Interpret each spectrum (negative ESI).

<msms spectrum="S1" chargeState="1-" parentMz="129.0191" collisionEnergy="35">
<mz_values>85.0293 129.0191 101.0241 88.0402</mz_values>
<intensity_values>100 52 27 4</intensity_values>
<assignment>"C4H5O2- (CO2 lost)" "C5H5O4- precursor" "C4H5O3- (CO lost)" ""</assignment>
</msms>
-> Ion C5H5O4-, likely [M-H]- of C5H6O4; structure open. Eluted at 58 s.
Chance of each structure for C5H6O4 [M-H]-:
Itaconic acid, C=C(CC(=O)O)C(=O)O: 0.38
O=C1CCC(C(=O)O)O1: 0.07
3-hydroxy-4-oxopent-2-enoic acid, CC(=O)C(O)=CC(=O)O: 0.07
none of these: 0.48

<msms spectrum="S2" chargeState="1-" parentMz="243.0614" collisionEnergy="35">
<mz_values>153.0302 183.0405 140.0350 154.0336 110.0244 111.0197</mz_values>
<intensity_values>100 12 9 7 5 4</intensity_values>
<assignment>"C6H5N2O3- (C3H6O3 lost)" "C7H7N2O4- (C2H4O2 lost)" "C6H6NO3-" "" "C5H4NO2-" "C4H3N2O2- (*c1cnc(O)nc1O)"</assignment>
</msms>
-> Level 2: Pseudouridine | C9H12N2O6 | [M-H]- | OCC1OC(c2cnc(O)nc2O)C(O)C1O A positional isomer or stereoisomer could give the same spectrum. (Nucleosides, nucleotides, and analogues > Nucleoside and nucleotide analogues). Eluted at 57 s.

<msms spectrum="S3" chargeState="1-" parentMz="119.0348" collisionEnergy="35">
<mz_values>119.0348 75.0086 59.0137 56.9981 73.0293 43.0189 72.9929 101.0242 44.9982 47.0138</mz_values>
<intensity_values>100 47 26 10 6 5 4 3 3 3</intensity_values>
<assignment>"C4H7O4- precursor" "C2H3O3- (C2H4O lost)" "C2H3O2- (C2H4O2 lost)" "C2HO2- (C2H6O2 lost)" "C3H5O2- (CH2O2 lost)" "C2H3O- (C2H4O3 lost)" "C2HO3- (C2H6O lost)" "C4H5O3- (H2O lost)" "CHO2- (C3H6O2 lost)" "CH3O2- (C3H4O2 lost)"</assignment>
</msms>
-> Composition C4H7O4-; not identified further. Class: Organooxygen compounds. Eluted at 58 s.

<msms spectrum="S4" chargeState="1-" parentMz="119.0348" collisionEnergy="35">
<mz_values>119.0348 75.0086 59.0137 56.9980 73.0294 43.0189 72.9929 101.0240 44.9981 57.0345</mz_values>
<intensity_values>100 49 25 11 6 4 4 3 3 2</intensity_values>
<assignment>"C4H7O4- precursor" "C2H3O3- (C2H4O lost)" "C2H3O2- (C2H4O2 lost)" "C2HO2- (C2H6O2 lost)" "C3H5O2- (CH2O2 lost)" "C2H3O- (C2H4O3 lost)" "C2HO3- (C2H6O lost)" "C4H5O3- (H2O lost)" "CHO2- (C3H6O2 lost)" "C3H5O- (CH2O3 lost)"</assignment>
</msms>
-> Composition C4H7O4-; not identified further. Class: Organooxygen compounds. Eluted at 57 s.

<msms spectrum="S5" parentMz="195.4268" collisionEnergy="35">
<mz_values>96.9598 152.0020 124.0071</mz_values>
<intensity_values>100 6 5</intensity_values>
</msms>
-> No annotation. Eluted at 57 s.

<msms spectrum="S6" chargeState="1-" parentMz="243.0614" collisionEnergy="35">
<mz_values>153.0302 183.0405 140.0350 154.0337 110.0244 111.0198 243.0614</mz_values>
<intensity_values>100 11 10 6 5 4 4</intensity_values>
<assignment>"C6H5N2O3- (C3H6O3 lost)" "C7H7N2O4- (C2H4O2 lost)" "C6H6NO3-" "" "C5H4NO2-" "C4H3N2O2- (*c1cnc(O)nc1O)" "C9H11N2O6- precursor"</assignment>
</msms>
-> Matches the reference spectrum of Pseudouridine. Formula C9H12N2O6, ion [M-H]-, structure OCC1OC(c2cnc(O)nc2O)C(O)C1O. Class: Nucleosides, nucleotides, and analogues > Nucleoside and nucleotide analogues. Eluted at 58 s.

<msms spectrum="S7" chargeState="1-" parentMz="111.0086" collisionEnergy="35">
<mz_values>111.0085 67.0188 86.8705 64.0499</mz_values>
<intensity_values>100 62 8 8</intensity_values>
<assignment>"C5H3O3- precursor" "C4H3O- (CO2 lost)" "" ""</assignment>
</msms>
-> Ion C5H3O3-, likely [M-H]- of C5H4O3; structure open. Eluted at 58 s.

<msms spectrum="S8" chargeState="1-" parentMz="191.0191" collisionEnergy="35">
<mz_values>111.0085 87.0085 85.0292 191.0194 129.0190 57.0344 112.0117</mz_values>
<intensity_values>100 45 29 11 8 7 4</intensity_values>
<assignment>"C5H3O3- (CH4O4 lost)" "C3H3O3-" "C4H5O2-" "C6H7O7- precursor" "C5H5O4- (CH2O3 lost)" "C3H5O-" ""</assignment>
</msms>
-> [M-H]-, C6H8O7, O=C(O)CC(O)(CC(=O)O)C(=O)O, Citric acid [level 2]. Compound class: Organic acids and derivatives / Carboxylic acids and derivatives. Eluted at 58 s.

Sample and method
Instrument: Thermo Orbitrap Exploris 480
Study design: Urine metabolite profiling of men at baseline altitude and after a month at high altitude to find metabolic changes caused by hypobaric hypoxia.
Run type: pooled QC
This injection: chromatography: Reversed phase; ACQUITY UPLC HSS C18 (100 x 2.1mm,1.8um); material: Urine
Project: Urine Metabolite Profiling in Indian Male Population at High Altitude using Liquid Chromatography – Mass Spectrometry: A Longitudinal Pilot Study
